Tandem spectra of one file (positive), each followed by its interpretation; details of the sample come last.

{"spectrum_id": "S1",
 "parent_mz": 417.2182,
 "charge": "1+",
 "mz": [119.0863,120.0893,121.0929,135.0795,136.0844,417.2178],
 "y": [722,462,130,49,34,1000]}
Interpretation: Precursor ion composition C23H30FN2O4+; no structure assigned. tR 35 s.
Fragment ions: 417.2178 C23H30FN2O4+ precursor | 135.0795 C9H11O+

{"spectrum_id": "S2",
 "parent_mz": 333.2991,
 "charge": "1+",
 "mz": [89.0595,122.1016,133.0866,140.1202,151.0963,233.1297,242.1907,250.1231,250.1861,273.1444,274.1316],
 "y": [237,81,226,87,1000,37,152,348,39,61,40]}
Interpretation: Likely formula C19H40O4 ([M+H]+, ion C19H41O4+). tR 134 s.
Fragment ions: 151.0963 C6H15O4+ (C13H26 lost)
Structure candidates for C19H40O4 [M+H]+, most likely first: 2-[2-(2-tridecoxyethoxy)ethoxy]ethanol, CCCCCCCCCCCCCOCCOCCOCCO: 0.39 | none of these: 0.61

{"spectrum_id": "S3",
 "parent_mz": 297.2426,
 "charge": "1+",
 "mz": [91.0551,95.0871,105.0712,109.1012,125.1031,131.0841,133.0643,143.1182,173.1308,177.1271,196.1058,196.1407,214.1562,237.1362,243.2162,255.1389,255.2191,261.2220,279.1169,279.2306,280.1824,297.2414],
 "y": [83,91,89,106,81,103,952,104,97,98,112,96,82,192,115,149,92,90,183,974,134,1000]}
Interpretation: The ion is C18H33O3+. tR 45 s.
Fragment ions: 297.2414 C18H33O3+ precursor | 279.2306 C18H31O2+ (H2O lost) | 261.2220 C18H29O+ (2 H2O lost) | 133.0643 C9H9O+ (C9H24O2 lost) | 109.1012 C8H13+ (C10H20O3 lost) | 91.0551 C7H7+

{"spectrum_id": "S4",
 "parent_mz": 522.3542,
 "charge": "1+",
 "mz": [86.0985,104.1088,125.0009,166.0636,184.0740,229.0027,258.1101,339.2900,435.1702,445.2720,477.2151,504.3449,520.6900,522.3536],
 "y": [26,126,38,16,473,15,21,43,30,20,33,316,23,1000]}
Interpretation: The ion is C26H53NO7P+. tR 104 s.
Fragment ions: 522.3536 C26H53NO7P+ precursor | 504.3449 C26H51NO6P+ (H2O lost) | 445.2720 C23H42O6P+ (C3H11NO lost) | 339.2900 C21H39O3+ (C5H14NO4P lost) | 258.1101 C8H21NO6P+ | 184.0740 C5H15NO4P+ | 125.0009 C2H6O4P+

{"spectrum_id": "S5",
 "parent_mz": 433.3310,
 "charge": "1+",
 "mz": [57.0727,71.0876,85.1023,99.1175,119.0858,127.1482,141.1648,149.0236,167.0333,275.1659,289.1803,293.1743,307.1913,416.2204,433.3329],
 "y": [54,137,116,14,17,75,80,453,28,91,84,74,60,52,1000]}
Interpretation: The ion is C27H45O4+. Likely class: Benzene and substituted derivatives. tR 300 s.
Fragment ions: 433.3329 C27H45O4+ precursor | 307.1913 C18H27O4+ (C9H18 lost) | 293.1743 C17H25O4+ (C10H20 lost) | 289.1803 C18H25O3+ (C9H20O lost) | 275.1659 C17H23O3+ (C10H22O lost) | 167.0333 C8H7O4+ | 149.0236 C8H5O3+ | 141.1648 C10H21+ | 127.1482 C9H19+ | 85.1023 C6H13+

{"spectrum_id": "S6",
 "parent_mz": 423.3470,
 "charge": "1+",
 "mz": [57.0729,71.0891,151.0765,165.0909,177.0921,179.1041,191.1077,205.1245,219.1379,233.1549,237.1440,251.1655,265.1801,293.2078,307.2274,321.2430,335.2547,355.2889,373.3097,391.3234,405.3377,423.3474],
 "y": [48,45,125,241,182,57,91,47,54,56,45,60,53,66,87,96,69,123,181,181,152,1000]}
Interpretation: Tentative composition C26H47O4+. tR 295 s.
Fragment ions: 423.3474 C26H47O4+ precursor | 405.3377 C26H45O3+ (H2O lost) | 391.3234 C25H43O3+ (CH4O lost) | 373.3097 C25H41O2+ (CH6O2 lost) | 321.2430 C20H33O3+ (C6H14O lost) | 307.2274 C19H31O3+ (C7H16O lost) | 265.1801 C16H25O3+ (C10H22O lost) | 251.1655 C15H23O3+ (C11H24O lost) | 219.1379 C14H19O2+ | 191.1077 C12H15O2+ | 177.0921 C11H13O2+ | 165.0909 C10H13O2+ | 151.0765 C9H11O2+

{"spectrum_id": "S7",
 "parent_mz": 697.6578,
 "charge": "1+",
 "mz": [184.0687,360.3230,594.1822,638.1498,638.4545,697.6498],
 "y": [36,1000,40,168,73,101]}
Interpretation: The ion is C44H86N2NaO2+. Another ion of the same compound would help confirm this. tR 271 s.
Fragment ions: 360.3230 C22H43NNaO+

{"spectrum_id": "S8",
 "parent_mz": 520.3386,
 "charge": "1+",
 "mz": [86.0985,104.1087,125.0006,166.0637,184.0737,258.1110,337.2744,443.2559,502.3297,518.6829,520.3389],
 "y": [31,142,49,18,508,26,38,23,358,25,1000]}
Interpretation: The ion is C26H51NO7P+. tR 81 s.
Fragment ions: 520.3389 C26H51NO7P+ precursor | 502.3297 C26H49NO6P+ (H2O lost) | 443.2559 C23H40O6P+ (C3H11NO lost) | 337.2744 C21H37O3+ (C5H14NO4P lost) | 184.0737 C5H15NO4P+ | 125.0006 C2H6O4P+

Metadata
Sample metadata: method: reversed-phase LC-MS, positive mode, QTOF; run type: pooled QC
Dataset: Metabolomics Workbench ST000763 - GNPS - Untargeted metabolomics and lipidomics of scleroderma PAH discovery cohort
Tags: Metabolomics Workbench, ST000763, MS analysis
